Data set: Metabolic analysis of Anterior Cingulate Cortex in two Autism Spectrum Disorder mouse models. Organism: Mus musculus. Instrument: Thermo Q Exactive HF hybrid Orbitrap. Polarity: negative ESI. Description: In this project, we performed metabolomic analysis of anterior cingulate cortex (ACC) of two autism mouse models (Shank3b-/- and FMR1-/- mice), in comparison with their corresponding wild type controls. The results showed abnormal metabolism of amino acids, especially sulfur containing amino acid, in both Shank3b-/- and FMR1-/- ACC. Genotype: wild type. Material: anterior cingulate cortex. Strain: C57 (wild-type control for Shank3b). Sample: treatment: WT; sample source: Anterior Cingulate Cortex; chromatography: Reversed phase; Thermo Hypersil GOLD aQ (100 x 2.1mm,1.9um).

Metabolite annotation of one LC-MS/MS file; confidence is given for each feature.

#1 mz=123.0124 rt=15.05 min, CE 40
Strong [>40%]:
108.9966 [C2H5O3S-]
Medium [10-40%]:
60.9754 [CHOS-] 76.9704 [CHO2S-] 90.9861 [C2H3O2S-] 94.9812 [CH3O3S-]
Weak [<10%]:
123.0124 [C3H7O3S- precursor]
-> Tentative composition C3H7O3S-. Estimated probability 0.63.

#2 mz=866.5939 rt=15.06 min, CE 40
Strong [>40%]:
281.2495 [C18H33O2-] 303.2332 [C20H31O2-] 792.5548 [C45H79NO8P-]
Medium [10-40%]:
78.9590 [O3P-] 506.3187 [C29H47O5P-•]
Weak [<10%]:
133.8737 175.1297 213.7865
-> phosphatidylcholine; PC 18:1_20:4; C46H82NO8P; [M+CH3COO]-.

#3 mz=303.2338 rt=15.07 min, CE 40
Strong [>40%]:
303.2336 [C20H31O2- precursor]
Medium [10-40%]:
259.2443 [C19H31-]
Weak [<10%]:
59.0140 [C2H3O2-] 205.1962 [C15H25-] 211.8971
-> Composition C20H31O2-; not identified further. Likely class: Fatty Acyls. Possibly formed in the source. Estimated probability 1.00.

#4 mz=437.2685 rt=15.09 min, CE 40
Strong [>40%]:
78.9593 [O3P-] 152.9964 [C3H6O5P-]
Medium [10-40%]:
437.2674 [C21H42O7P- precursor]
Weak [<10%]:
96.9700 [H2O4P-] 302.3002
-> Composition C21H42O7P-; not identified further. Likely class: Glycerophospholipids. Estimated probability 1.00.

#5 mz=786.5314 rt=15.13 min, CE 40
Strong [>40%]:
78.9592 [O3P-] 152.9960 [C3H6O5P-] 281.2488 [C18H33O2-] 417.2393 699.4921
Medium [10-40%]:
79.1024 90.8819 302.2869 [C21H36N-] 681.7595
-> Composition C42H77NO10P-; not identified further. Likely class: Glycerophospholipids. Estimated probability 1.00.

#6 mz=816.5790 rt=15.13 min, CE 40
Strong [>40%]:
255.2339 [C16H31O2-] 279.2336 [C18H31O2-] 742.5402 [C41H77NO8P-]
Medium [10-40%]:
59.0141 [C2H3O2-] 78.9592 [O3P-] 253.2186 [C16H29O2-] 281.2487 [C18H33O2-]
Weak [<10%]:
80.9656 120.9600 168.0442 [C4H11NO4P-] 279.2670 302.2955 371.8212 501.9048 504.3084 663.8099
-> [M+CH3COO]- of PC 16:0_18:2, C42H80NO8P (rule-based lipid annotation).

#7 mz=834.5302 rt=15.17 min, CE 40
Strong [>40%]:
78.9594 [O3P-] 152.9965 [C3H6O5P-] 283.2650 [C18H35O2-] 419.2575 [C21H40O6P-] 747.4977 [C43H72O8P-]
Medium [10-40%]:
255.2356 327.2304 437.2681 [C21H42O7P-]
Weak [<10%]:
59.0138 [C2H3O2-] 101.1322 156.1813 227.9552 [C3H3NO9P-] 281.2489 [C18H33O2-] 302.3109 364.7010 529.2277 542.5651
-> C46H77NO10P-; most likely C46H78NO10P as [M-H]-. No structure assigned. Likely class: Glycerophospholipids. Estimated probability 0.97.

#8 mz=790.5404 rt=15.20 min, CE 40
Strong [>40%]:
283.2692 327.2334 [C22H31O2-]
Medium [10-40%]:
59.0140 [C2H3O2-] 78.9593 [O3P-] 253.2181 [C16H29O2-] 255.2335 [C16H31O2-] 480.3115 [C23H47NO7P-] 790.5411 [C45H77NO8P- precursor]
Weak [<10%]:
140.0123 [C2H7NO4P-] 196.0392 [C5H11NO5P-] 283.2393 716.5237
-> C45H77NO8P-; most likely C45H78NO8P as [M-H]-. No structure assigned. Likely class: Glycerophospholipids. Estimated probability 0.98.

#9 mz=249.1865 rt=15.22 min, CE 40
Strong [>40%]:
219.1758 [C15H23O-] 235.1709 [C15H23O2-] 249.1873 [C16H25O2- precursor]
Medium [10-40%]:
160.0905 [C11H12O-•] 239.8977
-> C16H25O2-; most likely C16H26O2 as [M-H]-. No structure assigned. Likely class: Benzene and substituted derivatives. Estimated probability 0.99.
Ranked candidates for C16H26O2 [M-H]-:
- 2,6-ditert-butyl-4-(methoxymethyl)phenol, COCc1cc(C(C)(C)C)c(O)c(C(C)(C)C)c1 0.28
- 4-(methoxymethyl)-2,6-bis(2-methylpropyl)phenol, COCc1cc(CC(C)C)c(O)c(CC(C)C)c1 0.06
- Cc1cc(C(C)(C)CC(C)(C)C)cc(CO)c1O 0.06
- 2,6-di(butan-2-yl)-4-(methoxymethyl)phenol, CCC(C)c1cc(COC)cc(C(C)CC)c1O 0.04
- other 0.56

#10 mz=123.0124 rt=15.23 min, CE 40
Strong [>40%]:
108.9966 [C2H5O3S-]
Medium [10-40%]:
60.9754 [CHOS-] 76.9705 [CHO2S-] 90.9860 [C2H3O2S-] 94.9812 [CH3O3S-] 123.0122 [C3H7O3S- precursor]
Weak [<10%]:
97.0010 101.1378
-> Tentative composition C3H7O3S-. Estimated probability 0.63.

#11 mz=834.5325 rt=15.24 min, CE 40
Strong [>40%]:
78.9593 [O3P-] 152.9960 [C3H6O5P-] 283.2658 [C18H35O2-] 419.2569 [C21H40O6P-] 747.4958
Medium [10-40%]:
255.2327 297.2437 [C18H33O3-] 302.2848 437.2624 760.5482
Weak [<10%]:
60.8910 244.2379 630.3815 [C32H57NO9P-] 699.4816
-> C46H77NO10P-; most likely C46H78NO10P as [M-H]-. No structure assigned. Likely class: Glycerophospholipids. Estimated probability 0.96.

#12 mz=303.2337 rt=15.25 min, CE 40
Strong [>40%]:
303.2330 [C20H31O2- precursor]
Medium [10-40%]:
259.2441 [C19H31-]
Weak [<10%]:
56.0586 59.0141 [C2H3O2-] 101.1353 217.9842
-> Composition C20H31O2-; not identified further. Likely class: Fatty Acyls. Possibly formed in the source. Estimated probability 0.98.

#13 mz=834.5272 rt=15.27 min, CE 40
Strong [>40%]:
78.9593 [O3P-] 152.9958 [C3H6O5P-] 283.2651 [C18H35O2-]
Medium [10-40%]:
255.2338 [C16H31O2-] 419.2557 747.4971 [C43H72O8P-]
Weak [<10%]:
59.0142 [C2H3O2-] 284.2668 297.2428 302.2685 302.3034 327.2330 [C22H31O2-] 437.2666 439.6659
-> C46H77NO10P-; most likely C46H78NO10P as [M-H]-. No structure assigned. Likely class: Glycerophospholipids. Estimated probability 0.98.

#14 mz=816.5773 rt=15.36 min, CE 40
Strong [>40%]:
255.2339 [C16H31O2-] 279.2341 [C18H31O2-] 302.2918 742.5397 [C41H77NO8P-]
Medium [10-40%]:
78.9594 [O3P-] 128.1076 [C7H14NO-] 129.8980 195.8819 253.2161 416.0878
-> Lipid: PC 16:0_18:2 (C42H80NO8P, [M+CH3COO]-).

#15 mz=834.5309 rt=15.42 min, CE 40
Strong [>40%]:
78.9593 [O3P-] 152.9959 [C3H6O5P-] 283.2667 747.4949
Medium [10-40%]:
59.0140 [C2H3O2-] 309.8056 419.2576 [C21H40O6P-]
-> C46H77NO10P-; most likely C46H78NO10P as [M-H]-. No structure assigned. Likely class: Glycerophospholipids. Estimated probability 0.97.

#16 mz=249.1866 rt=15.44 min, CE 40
Strong [>40%]:
219.1762 [C15H23O-] 235.1705 [C15H23O2-] 249.1865 [C16H25O2- precursor]
Medium [10-40%]:
172.9545
-> C16H25O2-; most likely C16H26O2 as [M-H]-. No structure assigned. Estimated probability 0.90.
Ranked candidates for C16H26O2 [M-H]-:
- 2,6-ditert-butyl-4-(methoxymethyl)phenol, COCc1cc(C(C)(C)C)c(O)c(C(C)(C)C)c1 0.31
- other 0.69

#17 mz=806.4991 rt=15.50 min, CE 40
Strong [>40%]:
78.9592 [O3P-] 152.9966 [C3H6O5P-] 255.2329 [C16H31O2-] 302.2880
Medium [10-40%]:
76.9332 391.2274 [C19H36O6P-] 422.5020
-> [M-H]- of PS 38:6, C44H74NO10P. Estimated probability 0.92.

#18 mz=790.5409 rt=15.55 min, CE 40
Strong [>40%]:
78.9595 [O3P-] 283.2690 327.2335 [C22H31O2-]
Medium [10-40%]:
59.0140 [C2H3O2-] 253.2184 [C16H29O2-] 255.2342 [C16H31O2-] 302.3101 480.3079 790.5500 [C45H77NO8P- precursor]
Weak [<10%]:
140.0130 [C2H7NO4P-] 268.0217 386.2388 466.0428 571.5259
-> C45H77NO8P-; most likely C45H78NO8P as [M-H]-. No structure assigned. Likely class: Glycerophospholipids. Estimated probability 0.95.

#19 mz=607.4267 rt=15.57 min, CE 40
Strong [>40%]:
59.0140 [C2H3O2-] 547.4055 [C30H59O6S-]
Medium [10-40%]:
303.1823 [C15H27O6-]
Weak [<10%]:
321.1938 [C15H29O7-]
-> Level 4: C32H63O8S-.

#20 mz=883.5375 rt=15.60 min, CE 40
Strong [>40%]:
78.9592 [O3P-] 152.9964 [C3H6O5P-] 281.2495 [C18H33O2-] 883.5332 [C47H80O13P- precursor]
Medium [10-40%]:
96.9699 [H2O4P-] 241.0126 [C6H10O8P-] 303.2337 [C20H31O2-] 796.4934 [C43H73O11P-•]
Weak [<10%]:
81.9845 101.1400 205.8567 240.1197 283.2655 [C18H35O2-] 284.2656 302.3073
-> Head-group and chain ions give phosphatidylinositol: PI 18:1_20:4, C47H81O13P, [M-H]-.

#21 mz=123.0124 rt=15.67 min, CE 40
Strong [>40%]:
108.9965 [C2H5O3S-]
Medium [10-40%]:
60.9753 [CHOS-] 76.9702 [CHO2S-] 90.9861 [C2H3O2S-]
Weak [<10%]:
94.9810 [CH3O3S-] 123.0124 [C3H7O3S- precursor]
-> Tentative composition C3H7O3S-. Estimated probability 0.63.

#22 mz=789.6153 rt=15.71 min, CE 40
Strong [>40%]:
78.9593 [O3P-] 715.5789 [C40H80N2O6P-]
Medium [10-40%]:
168.0433 [C4H11NO4P-] 302.3055
Weak [<10%]:
59.0141 [C2H3O2-] 152.9968 [C3H6O5P-] 283.2645 [C18H35O2-] 702.5211
-> [M+CH3COO]- of SM 36:1;O2, C41H83N2O6P. Estimated probability 0.98.

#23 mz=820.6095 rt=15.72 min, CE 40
Strong [>40%]:
255.2339 [C16H31O2-] 746.5741 [C41H81NO8P-]
Medium [10-40%]:
59.0141 [C2H3O2-] 78.9593 [O3P-] 283.2649 [C18H35O2-] 302.2994
Weak [<10%]:
68.0729 101.1285 226.9937 281.2509 327.8407 388.1781 542.5969 581.7191
-> PC 16:0_18:0, C42H84NO8P, [M+CH3COO]-; phosphatidylcholine by its class-specific fragments.

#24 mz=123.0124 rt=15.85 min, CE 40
Strong [>40%]:
108.9966 [C2H5O3S-]
Medium [10-40%]:
60.9753 [CHOS-] 76.9705 [CHO2S-] 90.9862 [C2H3O2S-] 94.9809 [CH3O3S-]
Weak [<10%]:
123.0122 [C3H7O3S- precursor]
-> Tentative composition C3H7O3S-. Estimated probability 0.63.

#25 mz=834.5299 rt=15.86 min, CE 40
Strong [>40%]:
78.9594 [O3P-] 152.9965 [C3H6O5P-] 283.2653 [C18H35O2-] 302.2725 419.2568 [C21H40O6P-] 747.4949
Medium [10-40%]:
59.0140 [C2H3O2-] 74.9467 76.0294 302.3142 484.0319
-> C46H77NO10P-; most likely C46H78NO10P as [M-H]-. No structure assigned. Likely class: Glycerophospholipids. Estimated probability 0.94.
